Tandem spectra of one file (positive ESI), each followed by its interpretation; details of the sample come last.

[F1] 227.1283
81.0703:25[C6H9+] 95.0858:33[C7H11+] 107.0857:21[C8H11+] 109.0652:50[C7H9O+] 109.1014:23[C8H13+] 113.0600:25[C6H9O2+] 121.1016:44[C9H13+] 123.0809:100 149.0967:29[C10H13O+ loss of C2H6O3] 163.1118:19[C11H15O+ loss of CH2O2 + H2O] 167.1068:17[C10H15O2+ loss of C2H4O2] 169.0863:50[C9H13O3+ loss of C3H6O] 175.1488:18 191.1073:20[C12H15O2+ loss of 2 H2O]
Call: Ion formula C12H19O4+; adduct and structure open. Retention 4.2 min.

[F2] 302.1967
95.0857:12[C7H11+] 97.0651:37[C6H9O+] 99.0443:100[C5H7O2+] 101.0600:20[C5H9O2+] 107.0858:18[C8H11+] 111.0810:12[C7H11O+] 113.0601:15[C6H9O2+] 115.0756:19[C6H11O2+] 121.1014:19[C9H13+] 123.0807:31 125.0600:13[C7H9O2+] 125.0967:12[C8H13O+] 157.0867:21[C8H13O3+] 251.1641:11
Call: Ion formula C15H28NO5+; adduct and structure open. Retention 4.4 min.

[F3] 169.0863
69.0339:6[C4H5O+] 81.0702:36[C6H9+ loss of C3H4O3] 95.0860:10[C7H11+ loss of C2H2O3] 99.0805:5[C6H11O+ loss of C3H2O2] 109.0652:100[C7H9O+ loss of C2H4O2] 110.0688:6 111.0445:40[C6H7O2+ loss of C3H6O] 118.0355:6 123.0807:47 127.0761:20[C7H11O2+ loss of C2H2O] 128.0198:7 146.0304:17 151.0759:8[C9H11O2+ loss of H2O] 169.0862:31[C9H13O3+ (precursor)]
Call: Ion formula C9H13O3+; adduct and structure open. Retention 5.1 min.

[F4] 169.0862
69.0339:7[C4H5O+] 81.0702:32[C6H9+ loss of C3H4O3] 86.9557:6 95.0858:7[C7H11+ loss of C2H2O3] 109.0651:100[C7H9O+ loss of C2H4O2] 109.1015:7 111.0443:45[C6H7O2+ loss of C3H6O] 123.0808:47 123.1171:6 127.0757:24[C7H11O2+ loss of C2H2O] 128.0199:6 146.0302:10 151.0758:10[C9H11O2+ loss of H2O] 169.0862:33[C9H13O3+ (precursor)]
Call: Ion formula C9H13O3+; adduct and structure open. Retention 4.6 min.

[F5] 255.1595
95.0860:11[C7H11+] 97.0653:11[C6H9O+] 99.0443:8[C5H7O2+] 109.1016:23[C8H13+] 111.0445:9[C6H7O2+] 111.0808:7[C7H11O+] 123.0810:18 137.0966:25[C9H13O+] 139.0760:17[C8H11O2+] 149.1325:12[C11H17+] 151.1487:17[C11H19+] 167.1435:8[C11H19O+ loss of C3H4O3] 179.1071:8[C11H15O2+ loss of C3H8O2] 195.1387:100[C12H19O2+ loss of C2H4O2]
Call: Ion C14H23O4+, likely [M+H]+ of C14H22O4; structure open. Retention 4.4 min.

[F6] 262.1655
57.0340:16[C3H5O+] 59.0496:8[C3H7O+] 97.0651:12[C6H9O+] 99.0807:33[C6H11O+] 101.0599:58[C5H9O2+] 109.0651:30[C7H9O+] 113.0598:15[C6H9O2+] 121.1015:28[C9H13+] 123.0807:33 127.0758:24[C7H11O2+] 167.1075:8[C10H15O2+ loss of C2H9NO3] 169.0862:100[C9H13O3+ loss of C3H11NO2] 201.1638:12 227.1279:10[C12H19O4+ loss of H2O + NH3]
Call: Ion C12H24NO5+, likely [M+NH4]+ of C12H20O5; structure open. Retention 4.2 min.

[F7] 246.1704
81.0703:15[C6H9+] 85.0651:13[C5H9O+] 99.0806:34[C6H11O+] 101.0599:25[C5H9O2+] 109.0651:85[C7H9O+] 113.0600:30[C6H9O2+] 123.0802:39 124.0874:85 135.0807:16[C9H11O+] 147.1172:32[C11H15+ loss of CH9NO4] 151.1125:18[C10H15O+ loss of C2H9NO3] 169.0862:100[C9H13O3+ loss of C3H11NO] 193.1229:25[C12H17O2+ loss of 2 H2O + NH3] 211.1332:21[C12H19O3+ loss of H2O + NH3]
Call: Ion C12H24NO4+, likely [M+NH4]+ of C12H20O4; structure open. Retention 4.3 min.

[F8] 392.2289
59.0496:14[C3H7O+] 71.0860:15[C5H11+] 95.0858:22[C7H11+] 97.0651:88[C6H9O+] 99.0444:32[C5H7O2+] 101.0599:21[C5H9O2+] 109.0651:14[C7H9O+] 111.0806:20[C7H11O+] 113.0601:34[C6H9O2+] 115.0756:19[C6H11O2+] 123.0807:33 149.0238:100[C8H5O3+] 150.0269:13 169.0863:12[C9H13O3+]
Call: Ion C18H34NO8+, likely [M+NH4]+ of C18H30O8; structure open. Retention 4.2 min.

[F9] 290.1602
95.0859:12[C7H11+] 97.0653:25[C6H9O+] 99.0443:14[C5H7O2+] 101.0599:38[C5H9O2+] 109.0655:19[C7H9O+] 111.0443:11[C6H7O2+] 123.0810:20 123.1170:11[C9H15+] 127.0757:36[C7H11O2+] 139.1119:16[C9H15O+] 167.1073:16[C10H15O2+] 169.0864:100[C9H13O3+] 185.1179:11[C10H17O3+] 227.1280:19[C12H19O4+ loss of CH5NO2]
Call: Ion C13H24NO6+, likely [M+NH4]+ of C13H20O6; structure open. Retention 4.3 min.

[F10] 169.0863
69.0338:5[C4H5O+] 81.0702:31[C6H9+ loss of C3H4O3] 86.9556:6 95.0857:7[C7H11+ loss of C2H2O3] 99.0807:7[C6H11O+ loss of C3H2O2] 109.0651:100[C7H9O+ loss of C2H4O2] 109.1012:7 111.0443:43[C6H7O2+ loss of C3H6O] 123.0807:46 123.1175:6 127.0758:30[C7H11O2+ loss of C2H2O] 146.0304:10 151.0759:10[C9H11O2+ loss of H2O] 169.0863:26[C9H13O3+ (precursor)]
Call: Ion formula C9H13O3+; adduct and structure open. Retention 4.3 min.

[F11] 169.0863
81.0702:31[C6H9+ loss of C3H4O3] 99.0806:7[C6H11O+ loss of C3H2O2] 109.0651:100[C7H9O+ loss of C2H4O2] 111.0442:36[C6H7O2+ loss of C3H6O] 123.0808:47 123.1170:7 127.0758:22[C7H11O2+ loss of C2H2O] 128.0196:9 146.0302:12 151.0756:10[C9H11O2+ loss of H2O] 169.0863:29[C9H13O3+ (precursor)]
Call: Ion formula C9H13O3+; adduct and structure open. Retention 4.8 min.

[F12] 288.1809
97.0652:17[C6H9O+] 99.0442:10[C5H7O2+] 99.0806:9[C6H11O+] 101.0600:28[C5H9O2+] 109.0650:18[C7H9O+] 111.0443:12[C6H7O2+] 113.0600:8[C6H9O2+] 121.1014:10[C9H13+] 123.0808:21 127.0757:32[C7H11O2+] 139.1120:13[C9H15O+] 167.1073:18[C10H15O2+] 169.0863:100[C9H13O3+] 227.1287:15[C12H19O4+ loss of C2H7NO]
Call: Ion formula C14H26NO5+; adduct and structure open. Retention 4.2 min.

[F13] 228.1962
55.0548:16[C4H7+] 67.0546:27[C5H7+] 69.0704:22[C5H9+] 81.0702:44[C6H9+] 83.0858:55[C6H11+] 95.0857:100[C7H11+] 97.1015:32[C7H13+] 109.1015:58[C8H13+] 119.0858:19[C9H11+] 123.0809:16 133.1013:23[C10H13+ loss of C3H13NO2] 147.1172:20[C11H15+ loss of C2H11NO2] 175.1485:63[C13H19+ loss of 2 H2O + NH3] 193.1596:20[C13H21O+ loss of H2O + NH3]
Call: Ion formula C13H26NO2+; adduct and structure open. Retention 4.3 min.

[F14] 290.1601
95.0856:11[C7H11+] 97.0647:18[C6H9O+] 99.0447:7[C5H7O2+] 101.0600:27[C5H9O2+] 109.0652:20[C7H9O+] 111.0444:13[C6H7O2+] 121.1015:11[C9H13+] 123.0806:15 123.1171:8[C9H15+] 127.0759:39[C7H11O2+] 139.1122:16[C9H15O+] 167.1068:15[C10H15O2+] 169.0862:100[C9H13O3+] 227.1281:16[C12H19O4+ loss of CH5NO2]
Call: Ion C13H24NO6+, likely [M+NH4]+ of C13H20O6; structure open. Retention 4.8 min.

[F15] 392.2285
71.0496:13[C4H7O+] 95.0857:11[C7H11+] 97.0652:55[C6H9O+] 99.0442:33[C5H7O2+] 101.0599:21[C5H9O2+] 109.0651:16[C7H9O+] 111.0807:18[C7H11O+] 113.0600:34[C6H9O2+] 115.0758:13[C6H11O2+] 121.1015:10[C9H13+] 123.0807:26 127.0759:11[C7H11O2+] 149.0238:100[C8H5O3+] 150.0272:11
Call: Ion C18H34NO8+, likely [M+NH4]+ of C18H30O8; structure open. Retention 4.4 min.

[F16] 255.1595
69.0703:11[C5H9+] 95.0857:43[C7H11+] 97.0650:100[C6H9O+] 99.0443:38[C5H7O2+] 99.0806:14[C6H11O+] 109.1015:29[C8H13+] 111.0443:12[C6H7O2+] 111.0807:13[C7H11O+] 121.1015:13[C9H13+] 123.0808:56 137.0967:37[C9H13O+] 159.1171:12[C12H15+ loss of C2H8O4] 179.1072:15[C11H15O2+ loss of C3H8O2] 191.1065:13[C12H15O2+ loss of C2H8O2]
Call: Ion formula C14H23O4+; adduct and structure open. Retention 4.3 min.

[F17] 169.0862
79.0545:4[C6H7+ loss of C3H6O3] 81.0701:34[C6H9+ loss of C3H4O3] 99.0805:6[C6H11O+ loss of C3H2O2] 109.0651:100[C7H9O+ loss of C2H4O2] 111.0444:43[C6H7O2+ loss of C3H6O] 123.0808:47 127.0757:23[C7H11O2+ loss of C2H2O] 128.0197:7 146.0304:9 151.0757:9[C9H11O2+ loss of H2O] 169.0863:26[C9H13O3+ (precursor)]
Call: Ion formula C9H13O3+; adduct and structure open. Retention 4.5 min.

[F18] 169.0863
69.0339:8[C4H5O+] 79.0546:7[C6H7+ loss of C3H6O3] 81.0702:34[C6H9+ loss of C3H4O3] 85.0649:7[C5H9O+ loss of C4H4O2] 95.0856:11[C7H11+ loss of C2H2O3] 99.0807:7[C6H11O+ loss of C3H2O2] 109.0652:100[C7H9O+ loss of C2H4O2] 111.0445:42[C6H7O2+ loss of C3H6O] 123.0808:50 123.1172:6 127.0758:28[C7H11O2+ loss of C2H2O] 146.0304:16 151.0755:11[C9H11O2+ loss of H2O] 169.0864:35[C9H13O3+ (precursor)]
Call: Ion formula C9H13O3+; adduct and structure open. Retention 5.0 min.

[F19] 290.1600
95.0858:13[C7H11+] 97.0650:21[C6H9O+] 101.0600:42[C5H9O2+] 109.0651:25[C7H9O+] 111.0443:12[C6H7O2+] 113.0602:13[C6H9O2+] 121.1012:12[C9H13+] 123.0809:23 127.0758:33[C7H11O2+] 139.1121:20[C9H15O+] 167.1069:12[C10H15O2+] 169.0862:100[C9H13O3+] 185.1177:10[C10H17O3+] 227.1281:22[C12H19O4+ loss of CH5NO2]
Call: Ion C13H24NO6+, likely [M+NH4]+ of C13H20O6; structure open. Retention 4.9 min.

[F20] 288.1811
95.0856:10[C7H11+] 97.0652:21[C6H9O+] 99.0444:9[C5H7O2+] 101.0599:26[C5H9O2+] 109.0651:15[C7H9O+] 111.0443:13[C6H7O2+] 113.0600:11[C6H9O2+] 121.1012:11[C9H13+] 123.0808:16 127.0759:38[C7H11O2+] 139.1124:17[C9H15O+] 167.1069:14[C10H15O2+] 169.0863:100[C9H13O3+] 227.1282:24[C12H19O4+ loss of C2H7NO]
Call: Ion formula C14H26NO5+; adduct and structure open. Retention 4.4 min.

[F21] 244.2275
69.0703:25[C5H9+] 83.0858:19[C6H11+] 85.0651:18[C5H9O+] 95.0857:56[C7H11+] 99.0805:15[C6H11O+] 107.0857:20[C8H11+] 109.1015:48[C8H13+] 121.1017:40[C9H13+] 123.1172:37[C9H15+] 135.1173:47 149.1328:51[C11H17+ loss of C3H13NO2] 151.1485:79[C11H19+ loss of C3H11NO2] 191.1799:100[C14H23+ loss of 2 H2O + NH3] 227.2010:20[C14H27O2+ loss of NH3]
Call: Ion formula C14H30NO2+; adduct and structure open. Retention 5.1 min.

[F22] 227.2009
69.0703:62[C5H9+] 81.0701:28[C6H9+] 83.0857:35[C6H11+] 85.0650:19[C5H9O+] 95.0857:100[C7H11+] 107.0858:36[C8H11+] 109.1015:96[C8H13+] 121.1015:57[C9H13+] 123.1171:48[C9H15+] 135.1173:51 149.1329:60[C11H17+ loss of C3H10O2] 151.1485:94[C11H19+ loss of C3H8O2] 152.1516:26 191.1798:40[C14H23+ loss of 2 H2O]
Call: Ion C14H27O2+, likely [M+H]+ of C14H26O2; structure open. Retention 5.1 min.

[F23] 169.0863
81.0702:34[C6H9+ loss of C3H4O3] 85.0287:6[C4H5O2+ loss of C5H8O] 95.0858:5[C7H11+ loss of C2H2O3] 99.0807:5[C6H11O+ loss of C3H2O2] 109.0652:100[C7H9O+ loss of C2H4O2] 109.1014:5 111.0443:42[C6H7O2+ loss of C3H6O] 123.0808:44 123.1173:7 127.0757:21[C7H11O2+ loss of C2H2O] 128.0196:6 146.0304:6 151.0757:7[C9H11O2+ loss of H2O] 169.0865:27[C9H13O3+ (precursor)]
Call: Ion formula C9H13O3+; adduct and structure open. Retention 4.2 min.

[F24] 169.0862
81.0702:26[C6H9+ loss of C3H4O3] 99.0807:5[C6H11O+ loss of C3H2O2] 107.0854:4[C8H11+ loss of CH2O3] 109.0652:100[C7H9O+ loss of C2H4O2] 109.1014:7 110.0090:5 111.0444:45[C6H7O2+ loss of C3H6O] 111.0803:6[C7H11O+ loss of C2H2O2] 123.0809:35 127.0757:20[C7H11O2+ loss of C2H2O] 128.0195:10 146.0304:9 151.0754:12[C9H11O2+ loss of H2O] 169.0861:27[C9H13O3+ (precursor)]
Call: Ion formula C9H13O3+; adduct and structure open. Retention 4.4 min.

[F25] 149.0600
87.9661:4 105.0337:56[C7H5O+ loss of C2H4O] 105.9633:6 121.0287:7[C7H5O2+ loss of C2H4] 121.1014:7 149.0601:100[C9H9O2+ (precursor)]
Call: Ion C9H9O2+, likely [M+H]+ of C9H8O2; structure open. Retention 4.6 min.
Candidates for C9H8O2 [M+H]+, with the chance of each: Vinyl benzoate, C=COC(=O)c1ccccc1, p=30%; 2,4-benzodioxepine, C1=c2ccccc2=COCO1, p=5%; something else, p=65%

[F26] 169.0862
69.0340:5[C4H5O+] 79.0545:4[C6H7+ loss of C3H6O3] 81.0702:34[C6H9+ loss of C3H4O3] 86.9559:7 99.0808:5[C6H11O+ loss of C3H2O2] 107.0862:5[C8H11+ loss of CH2O3] 109.0651:100[C7H9O+ loss of C2H4O2] 111.0444:48[C6H7O2+ loss of C3H6O] 123.0808:51 127.0757:19[C7H11O2+ loss of C2H2O] 128.0195:6 146.0303:9 151.0759:11[C9H11O2+ loss of H2O] 169.0863:33[C9H13O3+ (precursor)]
Call: Ion formula C9H13O3+; adduct and structure open. Retention 4.9 min.

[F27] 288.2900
57.0705:4[C4H9+] 70.0654:3 71.0858:4[C5H11+] 85.1013:3[C6H13+] 88.0759:14 97.0651:2[C6H9O+] 101.0598:3[C5H9O2+] 106.0865:37 107.0897:2 127.0754:3 139.1120:2[C9H15O+] 167.1071:2 169.0861:9 288.2901:100[C17H38NO2+ (precursor)]
Call: Ion formula C17H38NO2+; adduct and structure open. Retention 4.7 min.

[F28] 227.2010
69.0704:59[C5H9+] 81.0702:32[C6H9+] 83.0859:39[C6H11+] 95.0857:100[C7H11+] 107.0859:33[C8H11+] 109.0652:23[C7H9O+] 109.1015:100[C8H13+] 121.1015:78[C9H13+] 123.0810:39 123.1173:44[C9H15+] 135.1175:52 149.1328:44[C11H17+ loss of C3H10O2] 151.1487:82[C11H19+ loss of C3H8O2] 191.1799:42[C14H23+ loss of 2 H2O]
Call: Ion formula C14H27O2+; adduct and structure open. Retention 5.0 min.

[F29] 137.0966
63.0120:4 67.0551:4[C5H7+ loss of C4H6O] 91.0543:7[C7H7+ loss of C2H6O] 95.0487:5[C6H7O+ loss of C3H6] 95.0859:21[C7H11+ loss of C2H2O] 109.1016:14[C8H13+ loss of CO] 137.0967:100[C9H13O+ (precursor)]
Call: Ion formula C9H13O+; adduct and structure open. Retention 4.2 min.
Candidates for C9H12O [M+H]+, with the chance of each: bicyclo[2.2.2]oct-1-ene-2-carbaldehyde, O=CC1=C2CCC(CC2)C1, p=9%; cycloocta-1,6-diene-1-carbaldehyde, O=CC1=CCCCC=CC1, p=6%; cycloocta-2,6-diene-1-carbaldehyde, O=CC1C=CCCC=CC1, p=4%; 6,6-dimethylcyclohexa-1,3-diene-1-carbaldehyde, CC1(C)CC=CC=C1C=O, p=3%; something else, p=78%

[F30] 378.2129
55.0185:17[C3H3O+] 55.0549:32[C4H7+] 57.0340:41[C3H5O+] 59.0498:26[C3H7O+] 71.0495:26[C4H7O+] 73.0651:27[C4H9O+] 79.0545:21[C6H7+] 97.0651:100[C6H9O+] 99.0442:95[C5H7O2+] 101.0600:28[C5H9O2+] 113.0600:24[C6H9O2+] 115.0755:17[C6H11O2+] 123.0808:20 131.0707:17[C6H11O3+]
Call: Ion formula C17H32NO8+; adduct and structure open. Retention 5.2 min.
Candidates for C17H28O8 [M+NH4]+, with the chance of each: C(OCC(COCC1CO1)(COCC1CO1)COCC1CO1)C1CO1, p=23%; something else, p=77%

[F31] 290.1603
95.0858:6[C7H11+] 97.0651:14[C6H9O+] 101.0601:24[C5H9O2+] 109.0650:11[C7H9O+] 111.0443:11[C6H7O2+] 113.0600:9[C6H9O2+] 121.1018:11[C9H13+] 123.0809:18 127.0757:34[C7H11O2+] 139.1116:16[C9H15O+] 167.1071:18[C10H15O2+] 169.0863:100[C9H13O3+] 185.1186:8[C10H17O3+] 227.1285:11[C12H19O4+ loss of CH5NO2]
Call: Ion C13H24NO6+, likely [M+NH4]+ of C13H20O6; structure open. Retention 5.2 min.

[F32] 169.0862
79.0546:5[C6H7+ loss of C3H6O3] 81.0702:30[C6H9+ loss of C3H4O3] 86.9559:5 95.0858:6[C7H11+ loss of C2H2O3] 99.0808:5[C6H11O+ loss of C3H2O2] 109.0652:100[C7H9O+ loss of C2H4O2] 111.0443:52[C6H7O2+ loss of C3H6O] 123.0808:47 127.0757:24[C7H11O2+ loss of C2H2O] 128.0192:5 141.0912:5[C8H13O2+ loss of CO] 146.0305:9 151.0755:8[C9H11O2+ loss of H2O] 169.0865:31[C9H13O3+ (precursor)]
Call: Ion formula C9H13O3+; adduct and structure open. Retention 4.7 min.

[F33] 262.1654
57.0341:12[C3H5O+] 59.0496:13[C3H7O+] 71.0496:15[C4H7O+] 97.0650:13[C6H9O+] 99.0441:12[C5H7O2+] 99.0808:34[C6H11O+] 101.0599:51[C5H9O2+] 109.0652:32[C7H9O+] 113.0600:21[C6H9O2+] 121.1015:19[C9H13+] 123.0805:31 127.0758:30[C7H11O2+] 169.0863:100[C9H13O3+ loss of C3H11NO2] 227.1283:13[C12H19O4+ loss of H2O + NH3]
Call: Ion C12H24NO5+, likely [M+NH4]+ of C12H20O5; structure open. Retention 4.3 min.

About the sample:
Acquired on: Q Exactive
Method: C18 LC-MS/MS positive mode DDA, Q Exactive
Run type: blank
Data set: phase 3 300 human teeth samples
